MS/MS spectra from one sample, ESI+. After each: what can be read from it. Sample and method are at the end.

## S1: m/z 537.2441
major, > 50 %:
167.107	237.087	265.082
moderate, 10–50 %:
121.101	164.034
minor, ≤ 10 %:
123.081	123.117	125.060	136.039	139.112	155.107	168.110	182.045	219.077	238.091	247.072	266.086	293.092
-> C26H37N2O10+; most likely C26H36N2O10 as [M+H]+. No structure assigned. Confidence 0.95. Eluted at 6.4 min.
Peak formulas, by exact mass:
- m/z 121.101 C9H13+
- m/z 136.039 C7H6NO2+
- m/z 139.112 C9H15O+
- m/z 164.034 C8H6NO3+
- m/z 167.107 C10H15O2+
- m/z 237.087 C11H13N2O4+
- m/z 265.082 C12H13N2O5+

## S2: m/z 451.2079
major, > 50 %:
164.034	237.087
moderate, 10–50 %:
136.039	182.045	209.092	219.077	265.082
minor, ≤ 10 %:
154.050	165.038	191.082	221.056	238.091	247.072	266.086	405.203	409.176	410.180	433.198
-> C22H31N2O8+; most likely C22H30N2O8 as [M+H]+. No structure assigned. Likely class: Benzene and substituted derivatives. Confidence 0.99. Eluted at 6.5 min.
Chance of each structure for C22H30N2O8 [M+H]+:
- Urauchimycin A, CCC(C)CC1C(=O)OC(C)C(NC(=O)c2cccc(NC=O)c2O)C(=O)OC(C)C1O (0.16)
- Urauchimycin B, CC(C)CCC1C(=O)OC(C)C(NC(=O)c2cccc(NC=O)c2O)C(=O)OC(C)C1O (0.11)
- Kitamycin C, CCCCCC1C(=O)OC(C)C(NC(=O)c2cccc(NC=O)c2O)C(=O)OC(C)C1O (0.07)
- none of these (0.66)
Peak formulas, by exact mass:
- m/z 136.039 C7H6NO2+
- m/z 154.050 C7H8NO3+
- m/z 164.034 C8H6NO3+
- m/z 182.045 C8H8NO4+
- m/z 209.092 C10H13N2O3+
- m/z 219.077 C11H11N2O3+
- m/z 221.056 C10H9N2O4+
- m/z 237.087 C11H13N2O4+
- m/z 265.082 C12H13N2O5+
- m/z 405.203 C21H29N2O6+

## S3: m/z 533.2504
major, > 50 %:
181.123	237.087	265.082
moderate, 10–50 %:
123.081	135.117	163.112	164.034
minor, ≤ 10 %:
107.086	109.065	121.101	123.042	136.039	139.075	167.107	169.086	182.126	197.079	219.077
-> The ion is C27H37N2O9+. Confidence 0.96. Eluted at 6.6 min.
Peak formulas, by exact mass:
- m/z 107.086 C8H11+
- m/z 109.065 C7H9O+
- m/z 121.101 C9H13+
- m/z 123.081 C8H11O+
- m/z 135.117 C10H15+
- m/z 136.039 C7H6NO2+
- m/z 139.075 C8H11O2+
- m/z 163.112 C11H15O+
- m/z 164.034 C8H6NO3+
- m/z 167.107 C10H15O2+
- m/z 169.086 C9H13O3+
- m/z 181.123 C11H17O2+
- m/z 219.077 C11H11N2O3+
- m/z 237.087 C11H13N2O4+
- m/z 265.082 C12H13N2O5+

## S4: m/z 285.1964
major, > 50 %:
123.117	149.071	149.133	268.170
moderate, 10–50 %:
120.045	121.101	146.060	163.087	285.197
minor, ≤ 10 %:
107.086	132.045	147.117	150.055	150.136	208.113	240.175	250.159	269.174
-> C18H25N2O+; most likely C18H24N2O as [M+H]+. No structure assigned. Confidence 0.82. Eluted at 6.6 min.
Peak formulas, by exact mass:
- m/z 107.086 C8H11+
- m/z 120.045 C7H6NO+
- m/z 121.101 C9H13+
- m/z 123.117 C9H15+
- m/z 132.045 C8H6NO+
- m/z 146.060 C9H8NO+
- m/z 147.117 C11H15+
- m/z 149.071 C8H9N2O+
- m/z 149.133 C11H17+
- m/z 163.087 C9H11N2O+
- m/z 208.113 C15H14N+
- m/z 268.170 C18H22NO+
- m/z 285.197 C18H25N2O+ precursor

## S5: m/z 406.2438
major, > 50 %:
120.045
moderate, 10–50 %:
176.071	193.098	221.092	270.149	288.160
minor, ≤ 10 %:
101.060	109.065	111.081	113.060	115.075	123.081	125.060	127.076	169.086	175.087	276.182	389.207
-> No annotation. Eluted at 6.6 min.

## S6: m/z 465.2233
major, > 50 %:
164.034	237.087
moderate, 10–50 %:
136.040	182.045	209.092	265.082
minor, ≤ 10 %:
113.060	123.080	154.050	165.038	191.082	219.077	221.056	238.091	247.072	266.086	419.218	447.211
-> C23H33N2O8+; most likely C23H32N2O8 as [M+H]+. No structure assigned. Likely class: Benzene and substituted derivatives. Confidence 0.98. Eluted at 6.9 min.
Peak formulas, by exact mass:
- m/z 136.040 C7H6NO2+
- m/z 164.034 C8H6NO3+
- m/z 182.045 C8H8NO4+
- m/z 209.092 C10H13N2O3+
- m/z 219.077 C11H11N2O3+
- m/z 237.087 C11H13N2O4+
- m/z 265.082 C12H13N2O5+

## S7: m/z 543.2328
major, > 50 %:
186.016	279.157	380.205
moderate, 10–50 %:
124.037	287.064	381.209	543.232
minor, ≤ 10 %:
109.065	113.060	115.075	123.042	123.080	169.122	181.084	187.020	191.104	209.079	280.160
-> Antimycin A3, CCCCC1C(=O)OC(C)C(NC(=O)c2cccc(NC=O)c2O)C(=O)OC(C)C1OC(=O)CC(C)C or a close isomer (C26H36N2O9, [M+Na]+). Likely class: Benzene and substituted derivatives. Confidence 0.93. Eluted at 6.9 min.
Chance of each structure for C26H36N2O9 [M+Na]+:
- Antimycin A3, CCCCC1C(=O)OC(C)C(NC(=O)c2cccc(NC=O)c2O)C(=O)OC(C)C1OC(=O)CC(C)C (0.37)
- Antimycin A3a 2'R-epimer, CCCCC1C(=O)OC(C)C(NC(=O)c2cccc(NC=O)c2O)C(=O)OC(C)C1OC(=O)C(C)CC (0.06)
- CCCCOC1C(C)OC(=O)C(NC(=O)c2cccc(NC=O)c2O)C(C)OC(=O)C1CCC1COC1 (0.06)
- CCCCC1C(=O)OC(C)C(NC(=O)c2ccc(NC=O)c(O)c2)C(=O)OC(C)C1OC(=O)C(C)(C)C (0.04)
- none of these (0.47)
Peak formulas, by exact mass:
- m/z 124.037 C4H7NNaO2+
- m/z 186.016 C8H5NNaO3+
- m/z 191.104 C10H16NaO2+
- m/z 279.157 C14H24NaO4+
- m/z 287.064 C12H12N2NaO5+
- m/z 543.232 C26H36N2NaO9+ precursor

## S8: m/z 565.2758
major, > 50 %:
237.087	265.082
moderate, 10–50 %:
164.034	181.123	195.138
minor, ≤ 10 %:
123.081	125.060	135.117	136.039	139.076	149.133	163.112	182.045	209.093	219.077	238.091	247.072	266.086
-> The ion is C28H41N2O10+. Likely class: Benzene and substituted derivatives. Confidence 1.00. Eluted at 6.9 min.
Peak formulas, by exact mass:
- m/z 135.117 C10H15+
- m/z 136.039 C7H6NO2+
- m/z 139.076 C8H11O2+
- m/z 164.034 C8H6NO3+
- m/z 181.123 C11H17O2+
- m/z 195.138 C12H19O2+
- m/z 237.087 C11H13N2O4+
- m/z 247.072 C12H11N2O4+
- m/z 265.082 C12H13N2O5+

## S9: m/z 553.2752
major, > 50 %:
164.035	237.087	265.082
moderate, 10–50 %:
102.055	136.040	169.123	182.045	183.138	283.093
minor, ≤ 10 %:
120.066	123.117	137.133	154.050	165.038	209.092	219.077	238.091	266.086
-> The ion is C27H41N2O10+. Likely class: Carboxylic acids and derivatives. Confidence 0.93. Eluted at 7.0 min.
Peak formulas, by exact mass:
- m/z 102.055 C4H8NO2+
- m/z 120.066 C4H10NO3+
- m/z 123.117 C9H15+
- m/z 136.040 C7H6NO2+
- m/z 137.133 C10H17+
- m/z 154.050 C7H8NO3+
- m/z 164.035 C8H6NO3+
- m/z 169.123 C10H17O2+
- m/z 182.045 C8H8NO4+
- m/z 183.138 C11H19O2+
- m/z 209.092 C10H13N2O3+
- m/z 219.077 C11H11N2O3+
- m/z 237.087 C11H13N2O4+
- m/z 265.082 C12H13N2O5+
- m/z 283.093 C12H15N2O6+

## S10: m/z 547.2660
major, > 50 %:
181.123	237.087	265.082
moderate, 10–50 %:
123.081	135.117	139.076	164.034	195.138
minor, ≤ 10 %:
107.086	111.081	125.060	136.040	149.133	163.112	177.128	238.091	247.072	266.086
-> The ion is C28H39N2O9+. Confidence 0.97. Eluted at 7.0 min.
Peak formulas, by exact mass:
- m/z 107.086 C8H11+
- m/z 111.081 C7H11O+
- m/z 123.081 C8H11O+
- m/z 125.060 C7H9O2+
- m/z 135.117 C10H15+
- m/z 136.040 C7H6NO2+
- m/z 139.076 C8H11O2+
- m/z 149.133 C11H17+
- m/z 163.112 C11H15O+
- m/z 164.034 C8H6NO3+
- m/z 177.128 C12H17O+
- m/z 181.123 C11H17O2+
- m/z 195.138 C12H19O2+
- m/z 237.087 C11H13N2O4+
- m/z 247.072 C12H11N2O4+
- m/z 265.082 C12H13N2O5+

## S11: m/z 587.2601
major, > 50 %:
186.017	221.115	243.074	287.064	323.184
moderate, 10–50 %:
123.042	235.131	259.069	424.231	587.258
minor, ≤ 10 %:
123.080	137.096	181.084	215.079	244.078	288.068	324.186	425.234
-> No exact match. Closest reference: Antimycin A, CCCCCCC1C(=O)OC(C)C(NC(=O)c2cccc(NC=O)c2O)C(=O)OC(C)C1OC(=O)CC(C)C ([M+Na]+ 571.2626), shifted by +15.9949 (+O). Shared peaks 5, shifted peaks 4. So [M+Na]+ of C28H40N2O10. The link is tentative. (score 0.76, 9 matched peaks). Eluted at 7.0 min.
Peak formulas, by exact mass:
- m/z 186.017 C8H5NNaO3+
- m/z 215.079 C10H12N2NaO2+
- m/z 221.115 C11H18NaO3+
- m/z 243.074 C11H12N2NaO3+
- m/z 259.069 C11H12N2NaO4+
- m/z 287.064 C12H12N2NaO5+
- m/z 323.184 C16H28NaO5+
- m/z 587.258 C28H40N2NaO10+ precursor

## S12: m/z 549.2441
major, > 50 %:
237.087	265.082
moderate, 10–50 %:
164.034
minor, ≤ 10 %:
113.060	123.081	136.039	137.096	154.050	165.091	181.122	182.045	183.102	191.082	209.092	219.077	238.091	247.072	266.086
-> The ion is C27H37N2O10+. Likely class: Benzene and substituted derivatives. Confidence 0.98. Eluted at 7.0 min.
Peak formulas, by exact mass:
- m/z 136.039 C7H6NO2+
- m/z 164.034 C8H6NO3+
- m/z 183.102 C10H15O3+
- m/z 237.087 C11H13N2O4+
- m/z 265.082 C12H13N2O5+

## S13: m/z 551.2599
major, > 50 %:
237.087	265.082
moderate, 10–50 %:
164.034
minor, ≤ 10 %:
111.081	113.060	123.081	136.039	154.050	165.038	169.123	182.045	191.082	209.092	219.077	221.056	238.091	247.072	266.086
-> The ion is C27H39N2O10+. Likely class: Benzene and substituted derivatives. Confidence 1.00. Eluted at 7.1 min.
Peak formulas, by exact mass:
- m/z 136.039 C7H6NO2+
- m/z 164.034 C8H6NO3+
- m/z 169.123 C10H17O2+
- m/z 209.092 C10H13N2O3+
- m/z 237.087 C11H13N2O4+
- m/z 265.082 C12H13N2O5+

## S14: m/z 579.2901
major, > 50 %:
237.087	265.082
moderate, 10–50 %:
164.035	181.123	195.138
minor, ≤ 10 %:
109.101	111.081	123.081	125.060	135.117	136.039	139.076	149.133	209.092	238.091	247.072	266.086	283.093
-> The ion is C29H43N2O10+. Likely class: Benzene and substituted derivatives. Confidence 1.00. Eluted at 7.3 min.
Peak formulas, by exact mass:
- m/z 135.117 C10H15+
- m/z 136.039 C7H6NO2+
- m/z 139.076 C8H11O2+
- m/z 164.035 C8H6NO3+
- m/z 181.123 C11H17O2+
- m/z 195.138 C12H19O2+
- m/z 237.087 C11H13N2O4+
- m/z 265.082 C12H13N2O5+

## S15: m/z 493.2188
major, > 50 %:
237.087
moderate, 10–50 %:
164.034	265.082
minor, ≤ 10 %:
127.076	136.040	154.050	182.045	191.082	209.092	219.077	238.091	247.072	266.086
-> The ion is C24H33N2O9+. Confidence 0.99. Eluted at 7.4 min.
Peak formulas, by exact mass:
- m/z 136.040 C7H6NO2+
- m/z 164.034 C8H6NO3+
- m/z 237.087 C11H13N2O4+
- m/z 265.082 C12H13N2O5+

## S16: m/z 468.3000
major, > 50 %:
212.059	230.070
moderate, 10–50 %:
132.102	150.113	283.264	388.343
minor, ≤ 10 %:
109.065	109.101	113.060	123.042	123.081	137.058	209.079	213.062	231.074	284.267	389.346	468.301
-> C22H46NO7S+; most likely C22H45NO7S as [M+H]+. No structure assigned. Confidence 0.93. Eluted at 7.6 min.
Chance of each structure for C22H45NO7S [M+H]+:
- CCCCCCCCCCCCCCCC(=O)OCCN(CCO)CCOS(=O)(=O)O (in silico) (0.22)
- none of these (0.78)
Peak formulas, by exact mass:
- m/z 132.102 C6H14NO2+
- m/z 150.113 C6H16NO3+
- m/z 212.059 C6H14NO5S+
- m/z 230.070 C6H16NO6S+
- m/z 283.264 C18H35O2+
- m/z 388.343 C22H46NO4+
- m/z 468.301 C22H46NO7S+ precursor

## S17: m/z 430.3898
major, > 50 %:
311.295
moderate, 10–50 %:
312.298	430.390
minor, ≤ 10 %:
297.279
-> The ion is C25H52NO4+. Confidence 0.96. Eluted at 7.7 min.
Peak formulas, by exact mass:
- m/z 311.295 C20H39O2+
- m/z 430.390 C25H52NO4+ precursor

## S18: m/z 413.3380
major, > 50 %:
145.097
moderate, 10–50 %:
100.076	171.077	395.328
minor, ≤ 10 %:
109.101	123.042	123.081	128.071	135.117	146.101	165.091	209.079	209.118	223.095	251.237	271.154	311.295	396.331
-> C23H45N2O4+; most likely C23H44N2O4 as [M+H]+. No structure assigned. Likely class: Carboxylic acids and derivatives. Confidence 0.95. Eluted at 7.7 min.
Chance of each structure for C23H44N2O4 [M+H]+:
- CCCCCCCCCCCCCC(O)C(C)C(=O)NC1CCCCN(O)C1=O (in silico) (0.11)
- none of these (0.89)
Peak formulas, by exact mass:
- m/z 100.076 C5H10NO+
- m/z 145.097 C6H13N2O2+
- m/z 171.077 C7H11N2O3+
- m/z 395.328 C23H43N2O3+

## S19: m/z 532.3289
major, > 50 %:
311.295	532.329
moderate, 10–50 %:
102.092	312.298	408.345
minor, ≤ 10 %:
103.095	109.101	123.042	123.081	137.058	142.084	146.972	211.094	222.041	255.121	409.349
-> Unknown. Eluted at 8.0 min.

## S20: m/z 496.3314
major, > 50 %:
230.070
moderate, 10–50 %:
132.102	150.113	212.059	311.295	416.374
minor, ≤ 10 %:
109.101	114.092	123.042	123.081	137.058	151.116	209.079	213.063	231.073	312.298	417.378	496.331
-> C24H50NO7S+; most likely C24H49NO7S as [M+H]+. No structure assigned. Confidence 0.92. Eluted at 8.0 min.
Chance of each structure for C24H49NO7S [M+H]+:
- CCCCCCCCCCCCCCCCCC(=O)OCCN(CCO)CCOS(=O)(=O)O (in silico) (0.21)
- none of these (0.79)
Peak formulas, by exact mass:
- m/z 132.102 C6H14NO2+
- m/z 150.113 C6H16NO3+
- m/z 212.059 C6H14NO5S+
- m/z 230.070 C6H16NO6S+
- m/z 311.295 C20H39O2+
- m/z 416.374 C24H50NO4+
- m/z 496.331 C24H50NO7S+ precursor

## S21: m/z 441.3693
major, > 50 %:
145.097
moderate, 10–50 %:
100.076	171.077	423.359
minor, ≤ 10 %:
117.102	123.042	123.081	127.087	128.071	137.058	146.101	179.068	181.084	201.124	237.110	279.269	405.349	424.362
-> C25H49N2O4+; most likely C25H48N2O4 as [M+H]+. No structure assigned. Likely class: Carboxylic acids and derivatives. Confidence 0.90. Eluted at 8.2 min.
Chance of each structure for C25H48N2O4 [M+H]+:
- CCCCCCCCCCCCCCCC(O)C(C)C(=O)NC1CCCCN(O)C1=O (in silico) (0.15)
- none of these (0.85)
Peak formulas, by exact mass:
- m/z 100.076 C5H10NO+
- m/z 145.097 C6H13N2O2+
- m/z 171.077 C7H11N2O3+
- m/z 423.359 C25H47N2O3+

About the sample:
Organism: Streptomyces sp.
Instrument: Q Exactive
Preparation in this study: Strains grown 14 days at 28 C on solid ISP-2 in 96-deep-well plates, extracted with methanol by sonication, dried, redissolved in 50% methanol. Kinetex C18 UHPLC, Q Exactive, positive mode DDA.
Time: 14 days
Medium: ISP-2 agar
Extract: methanol
Material: culture extract
Method: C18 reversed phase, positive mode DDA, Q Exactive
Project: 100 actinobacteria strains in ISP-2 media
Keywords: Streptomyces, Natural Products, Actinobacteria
